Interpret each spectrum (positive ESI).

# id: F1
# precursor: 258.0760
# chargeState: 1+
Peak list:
55.0546|1 C4H7+
69.0700|1
71.0495|1 C4H7O+
81.0699|1
83.9095|1
85.0280|1 C4H5O2+
93.0695|1
95.0855|1
97.9001|1
105.0698|1 C8H9+
107.0854|1
109.1007|2
119.0853|1
187.1486|1
197.0470|15 C12H7NO2+•
198.0522|2
207.0312|1
213.1626|1
214.0503|7 C12H8NO3+
215.0563|2
225.0422|5 C13H7NO3+•
229.1175|1
243.0521|2 C13H9NO4+•
258.0757|100 C14H12NO4+ precursor
END
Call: C14H12NO4+; most likely C14H11NO4 as [M+H]+. No structure assigned. RT 3.5 min.
Candidates for C14H11NO4 [M+H]+, with the chance of each: 0.14 COc1ccc2c(c1OC)C(=O)c1c[nH]cc1C2=O (in silico); 0.12 COc1ccc2c(c1OC)C(=CC#N)C=C(O)C2=O; 0.74 none of these

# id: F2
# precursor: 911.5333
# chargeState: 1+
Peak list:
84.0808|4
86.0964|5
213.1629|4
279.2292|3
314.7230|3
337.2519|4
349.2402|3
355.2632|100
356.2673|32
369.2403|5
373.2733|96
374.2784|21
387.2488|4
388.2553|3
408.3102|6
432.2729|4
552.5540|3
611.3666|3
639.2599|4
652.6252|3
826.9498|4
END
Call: Not annotated. RT 3.8 min.

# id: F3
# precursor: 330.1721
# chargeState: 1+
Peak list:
57.0703|23 C4H9+
67.0545|16 C5H7+
69.0702|7 C5H9+
71.0858|28 C5H11+
79.0542|8 C6H7+
81.0699|26 C6H9+
86.9901|7 C3H3OS+
88.0393|26 C3H6NO2+
93.0699|11 C7H9+
95.0855|13 C7H11+
96.0444|12 C5H6NO+
99.0262|7 C5H7S+
107.0854|9 C8H11+
109.1011|13 C8H13+
119.0856|7 C9H11+
121.1011|12 C9H13+
122.0269|14 C3H8NO2S+
123.1166|17 C9H15+
139.0210|18 C7H7OS+
141.1273|55 C9H17O+
154.0320|7 C7H8NOS+
161.1326|9 C12H17+
163.1483|10 C12H19+
208.1695|100 C13H22NO+
209.1534|36 C13H21O2+
209.1730|13
210.1571|7
225.1308|95 C13H21OS+
226.1340|19
226.1804|29 C13H24NO2+
244.1365|13 C12H22NO2S+
266.1570|20 C15H24NOS+
284.1668|7 C15H26NO2S+
294.1511|7 C16H24NO2S+
312.1623|12 C16H26NO3S+
330.1729|67 C16H28NO4S+ precursor
END
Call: The ion is C16H28NO4S+. Likely class: Carboxylic acids and derivatives. RT 3.9 min.

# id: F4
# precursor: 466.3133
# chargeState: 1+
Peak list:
76.0395|32 C2H6NO2+
81.0700|19 C6H9+
85.0648|10
93.0699|10 C7H9+
95.0855|22 C7H11+
105.0698|10 C8H9+
107.0858|14 C8H11+
109.1011|13 C8H13+
110.0712|18
119.0854|12 C9H11+
121.1009|13 C9H13+
133.1010|11 C10H13+
140.0680|12
145.1010|13 C11H13+
147.1169|9 C11H15+
157.1008|10 C12H13+
158.0810|26 C7H12NO3+
159.1164|19 C12H15+
161.1322|11 C12H17+
171.1166|10 C13H15+
173.1320|9 C13H17+
185.1328|10 C14H17+
199.1475|18 C15H19+
209.1320|35 C16H17+
211.1479|12 C16H19+
213.1635|24 C16H21+
225.1637|11 C17H21+
227.1429|22 C16H19O+
227.1784|12 C17H23+
241.1955|9 C18H25+
319.2417|36 C24H31+
337.2520|68 C24H33O+
338.2551|19
412.2842|100 C26H38NO3+
413.2907|38 C23H41O6+
430.2955|22 C26H40NO4+
END
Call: Neutral formula C26H43NO6 ([M+H]+); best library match glycocholic acid, SMILES CC(CCC(O)=NCC(=O)O)C1CCC2C3C(O)CC4CC(O)CCC4(C)C3CC(O)C12C. A positional isomer or stereoisomer could give the same spectrum. (Lipids and lipid-like molecules / Steroids and steroid derivatives). RT 3.9 min.

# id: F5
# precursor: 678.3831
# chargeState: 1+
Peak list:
55.0548|9 C4H7+
81.0701|8 C6H9+
95.0853|11 C7H11+
107.0855|14 C8H11+
109.1011|36 C8H13+
119.0859|12 C9H11+
121.1012|8 C9H13+
133.1012|12 C10H13+
135.1167|20 C10H15+
145.1012|11 C11H13+
147.1169|12 C11H15+
149.0961|100 C10H13O+
159.1170|10 C12H15+
161.1326|8 C12H17+
163.1480|9 C12H19+
173.1327|13 C13H17+
175.1480|42 C13H19+
185.1323|13 C14H17+
187.1480|12 C14H19+
199.1474|15 C15H19+
203.1434|11 C14H19O+
205.1591|12 C14H21O+
217.1588|24 C15H21O+
233.1532|9 C15H21O2+
337.2520|10 C24H33O+
383.2582|9 C25H35O3+
421.3104|31 C29H41O2+
422.3136|9
439.3202|56 C29H43O3+
440.3246|18
467.3153|18 C30H43O4+
468.3153|9 C22H46NO9+
485.3257|58 C30H45O5+
486.3290|21
643.3484|17 C36H51O10+
644.3501|10
END
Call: The ion is C36H56NO11+. RT 4.1 min.

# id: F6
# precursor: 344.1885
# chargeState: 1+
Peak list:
57.0703|16 C4H9+
58.9954|6 C2H3S+
67.0545|10 C5H7+
69.0702|11 C5H9+
71.0857|26 C5H11+
79.0543|7 C6H7+
81.0699|28 C6H9+
85.1013|14 C6H13+
86.9899|7 C3H3OS+
88.0393|26 C3H6NO2+
93.0698|9 C7H9+
95.0855|31 C7H11+
96.0442|10 C5H6NO+
99.0263|6 C5H7S+
107.0851|6 C8H11+
109.1010|8 C8H13+
121.1009|11 C9H13+
122.0268|13 C3H8NO2S+
133.1009|6 C10H13+
137.1322|10 C10H17+
139.0210|17 C7H7OS+
154.0321|8 C7H8NOS+
155.1429|50 C10H19O+
156.1464|6
177.1637|6 C13H21+
222.1852|100 C14H24NO+
223.1689|34 C14H23O2+
223.1888|15
239.1461|99 C14H23OS+
240.1493|16
240.1952|26 C14H26NO2+
258.1521|13 C13H24NO2S+
280.1721|22 C16H26NOS+
308.1678|7 C17H26NO2S+
326.1773|11 C17H28NO3S+
344.1887|74 C17H30NO4S+ precursor
END
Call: C17H30NO4S+; most likely C17H29NO4S as [M+H]+. No structure assigned. Likely class: Carboxylic acids and derivatives. RT 4.1 min.

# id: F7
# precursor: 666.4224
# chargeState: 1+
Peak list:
81.0700|25 C6H9+
93.0698|18 C7H9+
95.0855|56 C7H11+
107.0854|27 C8H11+
109.1011|46 C8H13+
119.0853|29 C9H11+
121.1008|31 C9H13+
133.1008|25 C10H13+
135.1165|29 C10H15+
141.0180|100 C6H5O4+
145.1007|11 C11H13+
147.1167|26 C11H15+
149.1323|26 C11H17+
159.0289|21 C6H7O5+
159.1168|20 C12H15+
161.1321|22 C12H17+
163.1479|9 C12H19+
173.1325|19 C13H17+
175.1479|32 C13H19+
177.1276|11 C12H17O+
177.1636|22 C13H21+
187.1476|18 C14H19+
189.1636|34 C14H21+
199.1479|11 C15H19+
201.1637|25 C15H21+
203.1793|31 C15H23+
215.1800|19 C16H23+
217.1588|12 C15H21O+
243.1742|10 C17H23O+
261.1847|36 C17H25O2+
275.1994|11 C18H27O2+
419.3320|33
437.3413|92 C30H45O2+
438.3450|28
455.3540|36
456.3522|18
END
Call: The ion is C36H60NO10+. Likely class: Prenol lipids. RT 4.2 min.

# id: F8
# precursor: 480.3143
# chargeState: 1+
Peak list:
75.0265|100 C3H7S+
81.0700|7 C6H9+
92.0528|30 C3H10NS+
95.0855|11 C7H11+
107.0853|5 C8H11+
109.1008|7 C8H13+
119.0853|4 C9H11+
121.1012|5 C9H13+
126.0218|5
133.1013|5 C10H13+
145.1011|7 C11H13+
147.1167|7 C11H15+
157.1007|5 C12H13+
159.1171|6 C12H15+
161.1322|5 C12H17+
197.1318|9 C15H17+
199.1474|5 C15H19+
209.1327|8 C16H17+
211.1470|6 C16H19+
213.1637|6 C16H21+
225.1639|5 C17H21+
227.1431|10 C16H19O+
243.1377|24 C16H19O2+
307.2408|19
308.2453|5
317.2258|10 C24H29+
335.2363|28 C24H31O+
336.2411|8
353.2474|23 C24H33O2+
354.2517|6
426.2816|7
444.2925|12 C27H42NO2S+
445.2959|5
462.3070|13
463.3054|6
480.3138|51 C27H46NO4S+ precursor
END
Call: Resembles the [M+H]+ spectrum of a known compound (CSCCNC1CCC2(C)C(C1)CC(O)C1C2CC(O)C2(C)C(C(C)CCC(=O)O)CCC12, m/z 482.3299); the precursor differs by -H2. That gives C27H45NO4S ([M+H]+). The link is tentative. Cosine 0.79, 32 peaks. RT 4.2 min.

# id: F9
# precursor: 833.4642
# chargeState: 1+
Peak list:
69.9738|3
127.9009|3
245.0636|5 C8H14NaO7+
245.1534|4 C16H21O2+
319.2407|5
355.2636|100 C24H35O2+
359.0944|17 C13H20NaO10+
373.2728|74
377.1065|5
426.3223|19
737.3830|5
769.7831|4
833.4633|32 C43H70NaO14+ precursor
END
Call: C43H70NaO14+; most likely C43H70O14 as [M+Na]+. No structure assigned. Likely class: Prenol lipids. This ion alone may not settle the call. RT 4.4 min.

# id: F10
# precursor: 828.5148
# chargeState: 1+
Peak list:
69.0338|18 C4H5O+
71.0497|3
73.0287|4
81.0337|6 C5H5O+
85.0285|94 C4H5O2+
95.0857|3
97.0283|78 C5H5O2+
99.0439|13 C5H7O2+
109.0284|67 C6H5O2+
109.1014|4
115.0391|12 C5H7O3+
121.1009|3
127.0389|93 C6H7O3+
145.0493|62 C6H9O4+
145.1004|3
147.1165|3
149.1328|4
157.0494|21 C7H9O4+
161.1327|3
169.0497|11 C8H9O4+
173.1332|3
175.0601|100 C7H11O5+
175.1477|4 C13H19+
177.1635|3
187.0605|19 C8H11O5+
189.1637|5 C14H21+
201.1633|5 C15H21+
203.1803|3
205.0706|86 C8H13O6+
206.0740|5
283.0807|3
337.1138|3
421.3441|4 C30H45O+
439.3568|15 C30H47O2+
447.3441|10 C28H47O4+
457.3667|10 C30H49O3+
END
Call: C43H74NO14+; most likely C43H70O14 as [M+NH4]+. No structure assigned. RT 4.4 min.

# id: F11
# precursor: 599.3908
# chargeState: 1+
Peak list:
69.0702|13 C5H9+
81.0700|56 C6H9+
93.0698|35 C7H9+
95.0854|100 C7H11+
105.0698|26 C8H9+
107.0855|44 C8H11+
109.1011|89 C8H13+
119.0853|42 C9H11+
121.1010|54 C9H13+
123.1168|31 C9H15+
131.0852|26 C10H11+
133.1012|43 C10H13+
135.1164|60 C10H15+
145.1011|29 C11H13+
147.1165|43 C11H15+
149.0961|44 C10H13O+
149.1325|44 C11H17+
159.1165|15 C12H15+
161.1322|38 C12H17+
163.1478|26 C12H19+
173.1328|28 C13H17+
175.1482|47 C13H19+
177.1633|35 C13H21+
185.1325|12 C14H17+
187.1474|13 C14H19+
189.1634|53 C14H21+
191.1795|14 C14H23+
201.1639|52 C15H21+
203.1794|75 C15H23+
215.1795|31 C16H23+
217.1943|28 C16H25+
219.1745|14 C15H23O+
229.1947|42 C17H25+
247.2061|13 C17H27O+
363.3048|12 C27H39+
405.3503|33 C30H45+
END
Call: C36H55O7+; most likely C36H58O9 as [M+H-2H2O]+. No structure assigned. RT 4.5 min.
Candidates for C36H58O9 [M+H-2H2O]+, with the chance of each: 0.24 soyasapogenol B 3-O-beta-glucuronide, CC1(C)CC(O)C2(C)CCC3(C)C(=CCC4C5(C)CCC(OC6OC(C(=O)O)C(O)C(O)C6O)C(C)(CO)C5CCC43C)C2C1; 0.76 none of these

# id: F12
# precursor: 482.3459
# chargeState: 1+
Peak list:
67.0544|12 C5H7+
81.0699|28 C6H9+
83.0856|9 C6H11+
93.0697|24 C7H9+
95.0854|45 C7H11+
101.0603|10
105.0697|21 C8H9+
107.0851|31 C8H11+
109.1009|37 C8H13+
119.0854|9 C9H11+
121.1008|29 C9H13+
133.1011|22 C10H13+
140.0681|24
143.0842|9
145.1013|24 C11H13+
147.1165|24 C11H15+
149.0958|27 C10H13O+
157.1010|21 C12H13+
159.1171|36 C12H15+
161.1326|27 C12H17+
175.1480|21 C13H19+
185.1318|9 C14H17+
187.1479|11 C14H19+
199.1478|22 C15H19+
201.1636|10 C15H21+
203.1420|8 C14H19O+
213.1630|12 C16H21+
253.1945|25 C19H25+
393.2764|9
411.2864|100 C27H39O3+
412.2918|35
429.2973|84 C27H41O4+
430.3044|27
437.2604|27
440.1736|8
447.3473|10
END
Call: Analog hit: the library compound | CCC1C(O)C2C(CC(O)C3(C)C(C(C)CC(C)C(=O)O)CCC23)C2(C)CCC(O)CC12 | [M+NH4]+ | delta +13.9793 | +O -H2. Likely C27H44O6, observed as [M+NH4]+. The formula is firmer than the structure. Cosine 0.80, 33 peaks. RT 4.6 min.

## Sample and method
Species: Mus musculus
Mass spectrometer: Q Exactive
Strain: C57BL/6N
Material: feces
Method: C18 UHPLC, Q Exactive, positive mode
Dataset: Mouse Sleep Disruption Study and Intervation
Tags: Sleep Disruption
